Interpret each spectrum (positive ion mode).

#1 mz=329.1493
tall [> 30 %]:
211.087 [C13H11N2O+], 239.081 [C14H11N2O2+ (C4H10O2 lost)], 283.107 [C16H15N2O3+ (C2H6O lost)]
medium [10–30 %]:
185.071 [C11H9N2O+], 212.090, 240.085, 284.110
short [≤ 10 %]:
167.060 [C11H7N2+], 169.077, 193.075, 213.066 [C12H9N2O2+], 222.077 [C11H12NO4+], 223.086 [C14H11N2O+], 235.085, 247.086 [C16H11N2O+ (C2H10O3 lost)], 265.097 [C16H13N2O2+ (C2H8O2 lost)]
What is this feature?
C18H21N2O4+; most likely C18H20N2O4 as [M+H]+. No structure assigned. Class: Harmala alkaloids. Observed at 235 s.
Chance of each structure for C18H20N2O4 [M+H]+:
12% CCOC(CC(=O)c1nccc2c1[nH]c1ccccc12)C(O)CO (in silico)
88% something else

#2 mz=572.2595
tall [> 30 %]:
263.140 [C14H19N2O3+], 264.124 [C14H18NO4+], 343.165 [C19H23N2O4+], 488.218 [C28H30N3O5+ (CH8O4 lost)], 536.239 [C29H34N3O7+ (2 H2O lost)], 537.242
medium [10–30 %]:
198.091 [C13H12NO+], 210.089 [C11H14O4+•], 228.102 [C14H14NO2+], 246.113 [C14H16NO3+], 265.127, 282.131 [C9H20N3O7+], 295.145 [C18H19N2O2+], 325.156 [C19H21N2O3+], 410.208 [C23H28N3O4+], 489.220, 518.229 [C29H32N3O6+ (3 H2O lost)], 554.250 [C29H36N3O8+ (H2O lost)]
short [≤ 10 %]:
120.082 [C8H10N+], 144.083, 229.108, 243.111, 344.167, 389.172 [C20H25N2O6+], 519.233, 538.247, 555.251, 572.255 [precursor]
Identity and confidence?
C29H38N3O9+; most likely C29H37N3O9 as [M+H]+. No structure assigned. Class: Carboxylic acids and derivatives. Observed at 244 s.
Chance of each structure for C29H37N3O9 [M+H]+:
20% O=C(O)C(Cc1ccccc1)NC(=O)C1CCCN1C(=O)C(Cc1ccccc1)NCC(=O)C(O)C(O)C(O)CO (in silico)
80% something else

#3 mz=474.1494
tall [> 30 %]:
309.087 [C17H13N2O4+], 327.098 [C17H15N2O5+], 456.139 [C22H22N3O8+ (H2O lost)]
medium [10–30 %]:
227.081, 255.076 [C14H11N2O3+], 281.093 [C16H13N2O3+], 291.077 [C17H11N2O3+], 299.102 [C16H15N2O4+], 310.091, 474.152 [precursor]
short [≤ 10 %]:
237.068, 251.081 [C15H11N2O2+], 263.082 [C16H11N2O2+], 265.058, 279.077 [C16H11N2O3+], 282.096, 292.080, 300.108, 328.098 [C21H14NO3+], 345.109, 384.120 [C19H18N3O6+ (C3H6O3 lost)], 408.120 [C21H18N3O6+ (CH6O3 lost)], 410.134, 438.130 [C22H20N3O7+ (2 H2O lost)], 457.146
What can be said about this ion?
C22H24N3O9+; most likely C22H23N3O9 as [M+H]+. No structure assigned. Observed at 254 s.
Chance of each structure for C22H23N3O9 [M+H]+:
11% O=C(O)CCC(NC(=O)c1cc2c([nH]c3ccccc32)c(C(=O)CC(O)C(O)CO)n1)C(=O)O (in silico)
89% something else

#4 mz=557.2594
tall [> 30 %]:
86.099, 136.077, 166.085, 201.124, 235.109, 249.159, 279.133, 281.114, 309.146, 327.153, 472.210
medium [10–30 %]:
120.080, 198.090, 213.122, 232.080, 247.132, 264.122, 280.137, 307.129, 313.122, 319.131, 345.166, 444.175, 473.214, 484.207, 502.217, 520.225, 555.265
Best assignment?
No confident match or formula. Observed at 226 s.

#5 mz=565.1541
tall [> 30 %]:
271.060 [C15H11O5+]
medium [10–30 %]:
133.087, 272.064
short [≤ 10 %]:
89.062, 194.118, 360.999, 366.007, 433.113
Annotation?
The ion is C26H29O14+. Class: Flavonoids. Observed at 229 s.
Chance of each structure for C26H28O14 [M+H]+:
26% Apiin, O=c1cc(-c2ccc(O)cc2)oc2cc(OC3OC(CO)C(O)C(O)C3OC3OCC(O)(CO)C3O)cc(O)c12
6% O=c1cc(-c2ccc(O)cc2)oc2cc(OC3OC(CO)C(OC4OCC(O)(CO)C4O)C(O)C3O)cc(O)c12
68% something else

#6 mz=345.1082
tall [> 30 %]:
281.091 [C16H13N2O3+ (CH2O2 + H2O lost)], 299.102 [C16H15N2O4+ (CH2O2 lost)], 309.087 [C17H13N2O4+ (2 H2O lost)], 327.097 [C17H15N2O5+ (H2O lost)]
medium [10–30 %]:
195.055 [C12H7N2O+], 235.086 [C15H11N2O+], 251.082 [C15H11N2O2+ (C2H6O4 lost)], 255.078 [C14H11N2O3+ (C3H6O3 lost)], 263.081, 291.077 [C17H11N2O3+ (3 H2O lost)], 300.106, 310.092, 328.100
short [≤ 10 %]:
182.060 [C12H8NO+], 183.056 [C11H7N2O+], 209.070, 213.064, 221.073, 222.077 [C11H12NO4+], 225.067 [C13H9N2O2+], 227.081 [C13H11N2O2+], 237.066 [C14H9N2O2+], 238.073, 265.060 [C15H9N2O3+ (C2H8O3 lost)], 279.074, 282.096, 283.072 [C15H11N2O4+ (C2H6O2 lost)], 292.078
Best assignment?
C17H17N2O6+; most likely C17H16N2O6 as [M+H]+. No structure assigned. Class: Harmala alkaloids. Observed at 232 s.

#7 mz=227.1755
tall [> 30 %]:
86.097 [C5H12N+], 114.092 [C6H12NO+], 154.159 [C10H20N+ (C2H3NO2 lost)]
medium [10–30 %]:
182.155 [C11H20NO+ (CH3NO lost)], 199.181 [C11H23N2O+ (CO lost)]
short [≤ 10 %]:
69.071 [C5H9+], 72.047, 98.097 [C6H12N+], 98.978, 113.034 [C4H5N2O2+], 155.163, 170.105, 227.173
What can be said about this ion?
The ion is C12H23N2O2+. Class: Carboxylic acids and derivatives. Observed at 256 s.

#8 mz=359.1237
tall [> 30 %]:
251.081 [C15H11N2O2+], 281.091 [C16H13N2O3+ (C2H6O3 lost)], 299.103 [C16H15N2O4+ (C2H4O2 lost)], 327.098 [C17H15N2O5+ (CH4O lost)]
medium [10–30 %]:
86.098, 199.182, 225.066 [C13H9N2O2+], 263.081 [C16H11N2O2+ (C2H8O4 lost)], 291.077 [C17H11N2O3+ (CH8O3 lost)], 297.077 [C17H13O5+ (CH6N2O lost)], 300.106, 309.087 [C17H13N2O4+ (CH6O2 lost)], 328.101
short [≤ 10 %]:
120.082, 182.061 [C12H8NO+], 195.057 [C12H7N2O+], 208.064, 209.073, 213.066 [C12H9N2O2+], 215.140, 222.078, 227.080, 235.085, 237.066 [C14H9N2O2+], 252.085, 279.078, 282.094, 310.091
Best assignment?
C18H19N2O6+; most likely C18H18N2O6 as [M+H]+. No structure assigned. Observed at 232 s.

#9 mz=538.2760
tall [> 30 %]:
212.127, 230.139 [C11H20NO4+], 263.139 [C14H19N2O3+], 454.236 [C25H32N3O5+ (CH8O4 lost)], 502.253 [C26H36N3O7+ (2 H2O lost)]
medium [10–30 %]:
164.108, 213.128, 229.157, 231.143, 248.151 [C11H22NO5+], 261.159 [C15H21N2O2+], 264.122 [C14H18NO4+], 291.172 [C16H23N2O3+], 309.184 [C19H23N3O+•], 343.165 [C19H23N2O4+], 455.241, 484.244 [C26H34N3O6+ (3 H2O lost)], 503.260
short [≤ 10 %]:
194.116, 216.123 [C10H18NO4+], 246.117, 263.174, 265.126, 311.194, 456.243, 485.247, 486.261, 520.266 [C26H38N3O8+ (H2O lost)]
Identity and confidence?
C26H40N3O9+; most likely C26H39N3O9 as [M+H]+. No structure assigned. Class: Carboxylic acids and derivatives. Observed at 231 s.

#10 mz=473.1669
tall [> 30 %]:
309.087 [C17H13N2O4+], 327.097 [C17H15N2O5+]
medium [10–30 %]:
251.082 [C15H11N2O2+], 255.076 [C14H11N2O3+], 279.076 [C16H11N2O3+], 281.092 [C16H13N2O3+], 291.076 [C17H11N2O3+], 299.102 [C16H15N2O4+], 310.090, 407.136 [C21H19N4O5+ (CH6O3 lost)]
short [≤ 10 %]:
227.082 [C13H11N2O2+], 233.072, 237.065 [C14H9N2O2+], 238.071, 261.065, 263.081 [C16H11N2O2+], 265.059, 282.093, 292.079, 326.114 [C17H16N3O4+], 328.102, 344.124 [C17H18N3O5+], 390.109, 408.136, 438.130 [C22H20N3O7+ (H2O + NH3 lost)], 455.156 [C22H23N4O7+ (H2O lost)], 456.153, 473.165 [precursor]
What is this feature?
C22H25N4O8+; most likely C22H24N4O8 as [M+H]+. No structure assigned. Observed at 243 s.

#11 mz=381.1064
tall [> 30 %]:
349.080 [C17H14N2NaO5+ (CH4O lost)], 381.106 [precursor]
medium [10–30 %]:
301.061, 305.053 [C15H10N2NaO4+ (C3H8O2 lost)], 305.090 [C16H14N2NaO3+ (C2H4O3 lost)], 350.085
short [≤ 10 %]:
120.083, 291.074 [C15H12N2NaO3+ (C3H6O3 lost)], 337.118
Identity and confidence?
C18H18N2NaO6+; most likely C18H18N2O6 as [M+Na]+. No structure assigned. This ion alone may not settle the call. Observed at 242 s.

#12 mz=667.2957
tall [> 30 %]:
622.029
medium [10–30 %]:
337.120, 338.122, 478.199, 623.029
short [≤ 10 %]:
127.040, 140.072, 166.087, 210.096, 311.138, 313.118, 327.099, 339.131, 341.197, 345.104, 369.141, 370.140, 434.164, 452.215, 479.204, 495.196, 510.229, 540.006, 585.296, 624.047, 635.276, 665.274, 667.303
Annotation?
Unassigned. Observed at 241 s.

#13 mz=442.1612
tall [> 30 %]:
309.087 [C17H13N2O4+]
medium [10–30 %]:
281.092 [C16H13N2O3+], 291.077 [C17H11N2O3+], 299.103 [C16H15N2O4+], 310.091, 327.097 [C17H15N2O5+]
short [≤ 10 %]:
227.082 [C13H11N2O2+], 229.060, 237.066 [C14H9N2O2+], 251.081 [C15H11N2O2+], 255.077 [C14H11N2O3+], 263.082 [C16H11N2O2+], 265.061 [C15H9N2O3+], 279.076 [C16H11N2O3+], 282.095, 292.080, 328.101, 345.108, 352.129, 376.129 [C21H18N3O4+ (CH6O3 lost)], 410.136, 424.150 [C22H22N3O6+ (H2O lost)], 428.145 [C21H22N3O7+ (CH2 lost)], 442.162 [precursor]
Annotation?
C22H24N3O7+; most likely C22H23N3O7 as [M+H]+. No structure assigned. Class: Harmala alkaloids. Observed at 258 s.
Chance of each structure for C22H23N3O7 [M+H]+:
17% O=C(CC(O)C(O)CO)c1nc(C(=O)N2CCCC2C(=O)O)cc2c1[nH]c1ccccc12 (in silico)
83% something else

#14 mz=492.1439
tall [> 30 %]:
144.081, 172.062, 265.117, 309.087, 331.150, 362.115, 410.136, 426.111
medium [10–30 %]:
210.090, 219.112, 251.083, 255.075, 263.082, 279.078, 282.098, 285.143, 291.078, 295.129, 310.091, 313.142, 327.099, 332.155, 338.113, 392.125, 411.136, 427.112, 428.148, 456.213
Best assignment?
Unknown. Observed at 247 s.

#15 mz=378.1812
tall [> 30 %]:
158.096 [C11H12N+]
medium [10–30 %]:
144.082 [C10H10N+], 168.081 [C12H10N+], 170.096 [C12H12N+], 175.085, 185.107 [C12H13N2+]
short [≤ 10 %]:
91.054 [C7H7+], 120.080 [C8H10N+], 130.065 [C9H8N+], 143.074, 146.061 [C9H8NO+], 156.080, 159.099, 196.076 [C13H10NO+], 211.110
Annotation?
C22H24N3O3+; most likely C22H23N3O3 as [M+H]+. No structure assigned. Class: Carboxylic acids and derivatives. Observed at 257 s.
Chance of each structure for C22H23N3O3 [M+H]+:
18% CC1NC(C(=O)NC(Cc2ccccc2)C(=O)O)Cc2c1[nH]c1ccccc21 (in silico)
82% something else

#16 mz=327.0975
tall [> 30 %]:
195.057 [C12H7N2O+], 251.082 [C15H11N2O2+ (C2H4O3 lost)], 281.091 [C16H13N2O3+ (CH2O2 lost)], 299.103 [C16H15N2O4+ (CO lost)], 327.098 [precursor]
medium [10–30 %]:
182.061 [C12H8NO+], 207.096, 213.065, 222.076 [C11H12NO4+], 225.067 [C13H9N2O2+], 235.086 [C15H11N2O+ (C2H4O4 lost)], 237.067, 255.077 [C14H11N2O3+ (C3H4O2 lost)], 263.083 [C16H11N2O2+ (CH2O2 + H2O lost)], 291.075, 300.107, 309.087 [C17H13N2O4+ (H2O lost)]
short [≤ 10 %]:
193.077 [C13H9N2+], 205.077 [C14H9N2+], 209.067, 214.074, 221.070 [C14H9N2O+], 238.074, 265.059, 283.074, 283.100, 293.094, 311.142
Identity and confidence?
The ion is C17H15N2O5+. May be an in-source fragment. Observed at 242 s.

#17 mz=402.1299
tall [> 30 %]:
309.087 [C17H13N2O4+ (C2H7NO3 lost)]
medium [10–30 %]:
227.081 [C13H11N2O2+], 263.082 [C16H11N2O2+], 281.092 [C16H13N2O3+], 291.076 [C17H11N2O3+], 299.102 [C16H15N2O4+], 310.090, 327.098 [C17H15N2O5+ (C2H5NO2 lost)], 384.120 [C19H18N3O6+ (H2O lost)]
short [≤ 10 %]:
182.061 [C12H8NO+], 183.057, 213.067, 225.064, 229.061, 235.086, 237.066 [C14H9N2O2+], 239.080, 251.082 [C15H11N2O2+], 255.075, 265.059, 279.075, 282.096, 292.077, 300.106, 312.097, 328.101, 385.120, 402.129 [precursor]
Best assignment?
C19H20N3O7+; most likely C19H19N3O7 as [M+H]+. No structure assigned. Observed at 250 s.

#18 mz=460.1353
tall [> 30 %]:
309.087 [C17H13N2O4+], 327.097 [C17H15N2O5+]
medium [10–30 %]:
263.081 [C16H11N2O2+], 281.092 [C16H13N2O3+], 291.077 [C17H11N2O3+], 299.102 [C16H15N2O4+], 310.090, 442.125 [C21H20N3O8+ (H2O lost)]
short [≤ 10 %]:
182.060, 211.048, 213.065, 227.081 [C13H11N2O2+], 229.060 [C12H9N2O3+], 235.088, 237.066 [C14H9N2O2+], 238.071, 251.081 [C15H11N2O2+], 255.077 [C14H11N2O3+], 265.061 [C15H9N2O3+], 279.075, 282.094, 292.079, 300.106, 328.102, 370.105, 443.128, 460.135 [precursor]
Best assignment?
C21H22N3O9+; most likely C21H21N3O9 as [M+H]+. No structure assigned. Class: Carboxylic acids and derivatives. Observed at 255 s.

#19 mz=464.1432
tall [> 30 %]:
263.081 [C16H11N2O2+], 277.059 [C14H10N2NaO3+], 281.093, 291.075 [C15H12N2NaO3+], 309.086 [C15H14N2NaO4+], 367.090 [C17H16N2NaO6+ (C5H7NO lost)]
medium [10–30 %]:
247.084 [C14H12N2NaO+], 290.090 [C15H13N3NaO2+], 308.105, 310.091, 316.108 [C19H14N3O2+], 327.097 [C17H15N2O5+], 349.078 [C17H14N2NaO5+], 368.057, 388.126 [C20H19N3NaO4+ (C2H4O3 lost)], 406.139, 430.151, 448.162, 464.139 [precursor]
short [≤ 10 %]:
112.086 [C5H10N3+], 264.085, 292.081, 315.087 [C17H15O6+], 342.070 [C14H13N3NaO6+], 384.146 [C21H22NO6+ (CHN2NaO lost)], 405.158, 408.088, 428.143
Annotation?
C22H23N3NaO7+; most likely C22H23N3O7 as [M+Na]+. No structure assigned. Class: Harmala alkaloids. This ion alone may not settle the call. Observed at 259 s.

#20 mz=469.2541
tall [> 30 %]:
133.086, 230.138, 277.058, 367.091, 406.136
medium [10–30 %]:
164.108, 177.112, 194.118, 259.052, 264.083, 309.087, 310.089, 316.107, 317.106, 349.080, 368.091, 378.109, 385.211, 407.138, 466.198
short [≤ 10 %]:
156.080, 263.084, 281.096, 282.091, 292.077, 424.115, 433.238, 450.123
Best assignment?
Unknown. Observed at 259 s.

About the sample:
Source given for the study: food metagenome
Acquired on: maXis
Study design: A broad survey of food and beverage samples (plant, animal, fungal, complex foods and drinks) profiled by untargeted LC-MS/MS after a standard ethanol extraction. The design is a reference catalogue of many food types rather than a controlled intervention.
Run details: material: Miso_fermented_soybean_paste; setting: solid material, frozen; method: C18 reverse phase UHPLC, ESI positive, Bruker maXis impact HD; extract: ethanol-water (19:1); food category: food_source_plant
Data set: GFOP - Food - Beverage - Data set 1
